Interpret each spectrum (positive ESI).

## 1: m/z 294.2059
strong (>30%): 277.1800 [C17H25O3+ loss of NH3] 221.1173 [C13H17O3+ loss of C4H11N]
medium (5-30%): 294.2072 [C17H28NO3+ (precursor)] 195.0363 193.1224 [C12H17O2+] 165.0540 [C9H9O3+] 137.0594 [C8H9O2+]
weak (<5%): 175.1115 116.9678
Interpretation: Composition C17H28NO3+; not identified further. Estimated probability 1.00. RT 50 s.

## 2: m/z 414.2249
strong (>30%): 397.1999 [C24H29O5+ loss of NH3] 263.1275 [C15H19O4+]
medium (5-30%): 119.0859 [C9H11+]
weak (<5%): 135.0799 129.0545
Interpretation: Ion C24H32NO5+, likely [M+NH4]+ of C24H28O5; structure open. Estimated probability 0.97. RT 64 s.

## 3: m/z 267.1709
strong (>30%): 98.9850 [H4O4P+]
medium (5-30%): 267.1702 [C12H28O4P+ (precursor)] 211.1089 [C8H20O4P+ loss of C4H8] 155.0454
weak (<5%): 80.9759
Interpretation: [M+H]+ of C12H27O4P: Tributyl phosphate, CCCCOP(=O)(OCCCC)OCCCC. Class: Organic phosphoric acids and derivatives. Estimated probability 0.92. RT 73 s.
Ranked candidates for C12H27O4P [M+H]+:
- Tributyl phosphate, CCCCOP(=O)(OCCCC)OCCCC: 0.92
- none of these: 0.08

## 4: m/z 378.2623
strong (>30%): 378.2654 [C22H36NO4+ (precursor)] 100.1128 [C6H14N+]
medium (5-30%): 279.0930 257.9673 256.9612 83.0860 [C6H11+]
weak (<5%): 361.3017 361.2079 343.2856 279.1613 201.0456 98.9826 88.0761 55.0574
Interpretation: Ion C22H36NO4+, likely [M+H]+ of C22H35NO4; structure open. Class: Benzene and substituted derivatives. Estimated probability 0.92. RT 74 s.

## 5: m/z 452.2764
strong (>30%): 452.2760 [C21H43NO7P+ (precursor)] 311.2579 [C19H35O3+]
medium (5-30%): 434.2672 [C21H41NO6P+ loss of H2O] 280.2633 [C18H34NO+]
weak (<5%): 391.2266 [C19H36O6P+ loss of C2H7NO]
Interpretation: [M+H]+ of LPE 16:1, C21H42NO7P (rule-based lipid annotation). RT 76 s.

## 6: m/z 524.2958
strong (>30%): 524.2951 [C24H47NO9P+ (precursor)] 339.2873 [C21H39O3+]
medium (5-30%): 506.2871 [C24H45NO8P+ loss of H2O] 419.2552 [C21H40O6P+] 352.2832 [C21H38NO3+] 265.2536 [C18H33O+] 155.0105 [C3H8O5P+]
Interpretation: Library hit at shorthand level: LPS 18:1 | C24H46NO9P | [M+H]+. Belongs to lysophosphatidylserine. RT 81 s.

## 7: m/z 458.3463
strong (>30%): 458.3470 [C25H48NO6+ (precursor)] 441.3199 [C25H45O6+ loss of NH3] 315.1792 [C16H27O6+]
medium (5-30%): 291.2320 247.2051 [C17H27O+] 209.1172 [C12H17O3+] 165.0907 [C10H13O2+] 133.0861 121.0653 [C8H9O+] 89.0607
weak (<5%): 177.1111
Interpretation: Ion C25H48NO6+, likely [M+NH4]+ of C25H44O6; structure open. Class: Benzene and substituted derivatives. Estimated probability 0.99. RT 93 s.
Ranked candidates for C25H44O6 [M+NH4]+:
- CCCCCCC(C)(C)c1ccc(OCCOCCOCCOCCOCCO)cc1: 0.50
- CCCCCCCCCc1ccc(OCCOCCOCCOCCOCCO)cc1: 0.06
- CCC(C)CCC(CC)c1ccc(OCCOCCOCCOCCOCCO)cc1: 0.04
- CCCCCC(C)(CC)c1ccc(OCCOCCOCCOCCOCCO)cc1: 0.04
- none of these: 0.36

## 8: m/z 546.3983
strong (>30%): 546.3978 [C29H56NO8+ (precursor)] 529.3709 [C29H53O8+ loss of NH3]
medium (5-30%): 403.2315 [C20H35O8+] 291.2313 [C19H31O2+] 184.0739 [C9H12O4+•] 133.0863
weak (<5%): 335.2580 247.2052 [C17H27O+] 209.1164 [C12H17O3+] 177.1126 165.0913 [C10H13O2+] 121.0648 [C8H9O+] 89.0612
Interpretation: Ion C29H56NO8+, likely [M+NH4]+ of C29H52O8; structure open. Class: Benzene and substituted derivatives. Estimated probability 0.99. RT 95 s.
Ranked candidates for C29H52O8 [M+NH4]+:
- CCCCCCC(C)(C)c1ccc(OCCOCCOCCOCCOCCOCCOCCO)cc1: 0.31
- CCCCCCCCCc1ccc(OCCOCCOCCOCCOCCOCCOCCO)cc1: 0.15
- CCC(C)CCC(CC)c1ccc(OCCOCCOCCOCCOCCOCCOCCO)cc1: 0.05
- CC(C)CCCCCCc1ccc(OCCOCCOCCOCCOCCOCCOCCO)cc1: 0.04
- none of these: 0.45

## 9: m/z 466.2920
strong (>30%): 466.2921 [C22H45NO7P+ (precursor)] 325.2718 [C20H37O3+]
medium (5-30%): 448.2805 [C22H43NO6P+ loss of H2O]
weak (<5%): 405.2404 [C20H38O6P+ loss of C2H7NO] 294.2790 [C19H36NO+] 251.2371 195.0345
Interpretation: LPE 17:1, C22H44NO7P, [M+H]+; lysophosphatidylethanolamine by its class-specific fragments. RT 96 s.

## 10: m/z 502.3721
strong (>30%): 502.3723 [C27H52NO7+ (precursor)] 485.3458 [C27H49O7+ loss of NH3]
medium (5-30%): 359.2056 [C18H31O7+] 291.2315 165.0902 [C10H13O2+] 133.0858
weak (<5%): 361.2747 247.2062 [C17H27O+] 209.1150 177.1111 121.0650 [C8H9O+] 89.0611
Interpretation: Ion C27H52NO7+, likely [M+NH4]+ of C27H48O7; structure open. Class: Benzene and substituted derivatives. Estimated probability 0.90. RT 97 s.
Ranked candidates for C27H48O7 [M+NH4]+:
- CCCCCCC(C)(C)c1ccc(OCCOCCOCCOCCOCCOCCO)cc1: 0.13
- CCCCCCCCCc1ccc(OCCOCCOCCOCCOCCOCCO)cc1: 0.12
- none of these: 0.75

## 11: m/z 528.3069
strong (>30%): 528.3062 [C27H47NO7P+ (precursor)] 387.2872 [C25H39O3+]
medium (5-30%): 510.2992 [C27H45NO6P+ loss of H2O] 339.2849
weak (<5%): 343.3136
Interpretation: LPE 22:5, C27H46NO7P, [M+H]+; lysophosphatidylethanolamine by its class-specific fragments. Double-bond position and branching are not determined. RT 100 s.

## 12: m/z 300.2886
strong (>30%): 300.2889 [C18H38NO2+ (precursor)] 282.2786 [C18H36NO+ loss of H2O]
medium (5-30%): 283.2635 [C18H35O2+ loss of NH3] 283.1760 265.2094 259.0674 187.9956 187.0003 180.9793 130.9357 121.1002 [C9H13+] 95.0851 [C7H11+] 60.0485
weak (<5%): 239.9951 195.1752 195.0372 133.0928 100.0782 93.0674 81.0706 [C6H9+] 59.0606 57.0706 [C4H9+]
Interpretation: Composition C18H38NO2+; not identified further. Estimated probability 1.00. RT 100 s.

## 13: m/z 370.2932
strong (>30%): 370.2967 [C21H40NO4+ (precursor)] 227.1273 [C12H19O4+]
medium (5-30%): 353.2659 335.2821 165.0917 [C10H13O2+] 121.0655 [C8H9O+] 85.0288 [C4H5O2+] 71.0885
weak (<5%): 310.3075 209.1185 139.0740 133.0857 89.0606 85.1035 57.0718
Interpretation: Ion C21H40NO4+, likely [M+NH4]+ of C21H36O4; structure open. Class: Phenol ethers. Estimated probability 0.94. RT 101 s.
Ranked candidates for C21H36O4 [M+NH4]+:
- CCCCCCC(C)(C)c1ccc(OCCOCCOCCO)cc1: 0.29
- none of these: 0.71

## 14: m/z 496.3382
strong (>30%): 496.3370 [C24H51NO7P+ (precursor)] 478.3279 [C24H49NO6P+ loss of H2O] 184.0733 [C5H15NO4P+]
medium (5-30%): 313.2738 [C19H37O3+] 124.9998 [C2H6O4P+] 104.1079 [C5H14NO+]
weak (<5%): 494.7566 258.1103 166.0619 86.0978
Interpretation: LPC 16:0, C24H50NO7P, [M+H]+; lysophosphatidylcholine by its class-specific fragments. RT 101 s.

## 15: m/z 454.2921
strong (>30%): 454.2907 [C21H45NO7P+ (precursor)] 313.2725 [C19H37O3+]
medium (5-30%): 436.2808 [C21H43NO6P+ loss of H2O] 393.2371 282.2798 [C18H36NO+]
Interpretation: LPE 16:0, C21H44NO7P, [M+H]+; lysophosphatidylethanolamine by its class-specific fragments. RT 103 s.

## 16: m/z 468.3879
strong (>30%): 468.3875 [C24H54NO7+ (precursor)] 283.1746 [C12H27O7+]
medium (5-30%): 451.3625 [C24H51O7+ loss of NH3] 177.1128 133.0855 89.0611
weak (<5%): 195.1231
Interpretation: Ion C24H54NO7+, likely [M+NH4]+ of C24H50O7; structure open. Class: Organooxygen compounds. Estimated probability 0.98. RT 103 s.
Ranked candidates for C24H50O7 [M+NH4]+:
- Hexaethylene glycol monododecyl ether, CCCCCCCCCCCCOCCOCCOCCOCCOCCOCCO: 0.45
- CCCCCCCCCCC(C)OCCOCCOCCOCCOCCOCCO (in silico): 0.04
- CCCCCCCC(CCCC)OCCOCCOCCOCCOCCOCCO: 0.03
- none of these: 0.48

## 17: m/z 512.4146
strong (>30%): 512.4136 [C26H58NO8+ (precursor)] 327.2008 [C14H31O8+]
medium (5-30%): 495.3907 [C26H55O8+ loss of NH3] 177.1127 [C8H17O4+] 133.0856 [C6H13O3+] 89.0606 [C4H9O2+]
weak (<5%): 283.1767 239.1481 221.1375
Interpretation: Ion C26H58NO8+, likely [M+NH4]+ of C26H54O8; structure open. Class: Organooxygen compounds. Estimated probability 0.97. RT 104 s.
Ranked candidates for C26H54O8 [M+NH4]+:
- Dodecylheptaglycol, CCCCCCCCCCCCOCCOCCOCCOCCOCCOCCOCCO: 0.18
- CCCCCCCCCCC(C)OCCOCCOCCOCCOCCOCCOCCO (in silico): 0.07
- CCCCCCCC(CCCC)OCCOCCOCCOCCOCCOCCOCCO: 0.06
- none of these: 0.69

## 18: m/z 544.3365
strong (>30%): 544.3342 [C26H52NNaO7P+ (precursor)] 485.2622 [C23H43NaO7P+ loss of C3H9N]
medium (5-30%): 339.2905 [C21H39O3+] 146.9817 [C2H5NaO4P+]
weak (<5%): 542.5832 361.2732
Interpretation: Ion C26H52NNaO7P+, likely [M+Na]+ of C26H52NO7P; structure open. Class: Glycerophospholipids. Estimated probability 0.98. RT 104 s.

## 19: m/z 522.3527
strong (>30%): 522.3522 [C26H53NO7P+ (precursor)] 184.0742 [C5H15NO4P+]
medium (5-30%): 504.3434 [C26H51NO6P+ loss of H2O] 104.1088
weak (<5%): 520.6860 339.2885 [C21H39O3+] 125.0007 [C2H6O4P+] 86.0987
Interpretation: Composition C26H53NO7P+; not identified further. Class: Glycerophospholipids. Estimated probability 1.00. RT 109 s.

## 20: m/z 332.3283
strong (>30%): 332.3307 [C23H42N+ (precursor)]
medium (5-30%): 240.2680 [C16H34N+ loss of C7H8] 91.0550 [C7H7+]
weak (<5%): 315.1457 207.0314 149.0616 119.0862 [C9H11+] 58.0669
Interpretation: [M]+ of C23H42N: Benzyl-dimethyl-tetradecylammonium, CCCCCCCCCCCCCC[N+](C)(C)Cc1ccccc1, or an isomer much like it. Class: Benzene and substituted derivatives. Estimated probability 0.95. RT 113 s.
Ranked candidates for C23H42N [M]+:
- Benzyl-dimethyl-tetradecylammonium, CCCCCCCCCCCCCC[N+](C)(C)Cc1ccccc1: 0.95
- none of these: 0.05

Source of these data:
Organism or sample type: Mus musculus
Study design: Male mice of three strains (BKS, BL6, BTBR) with wild-type or db/+ or ob/+ genotypes were fed a control diet or a 54% lard high-fat diet for about 32 weeks. Lipidomics of sciatic nerve was used to find lipid changes linked to diet-induced peripheral neuropathy.
Sample: material: sciatic nerve; strain: BKS (C57BLKS/J); treatment: control diet; time: 36 weeks of age; method: QTOF positive mode; genotype: db/+ heterozygote
Study: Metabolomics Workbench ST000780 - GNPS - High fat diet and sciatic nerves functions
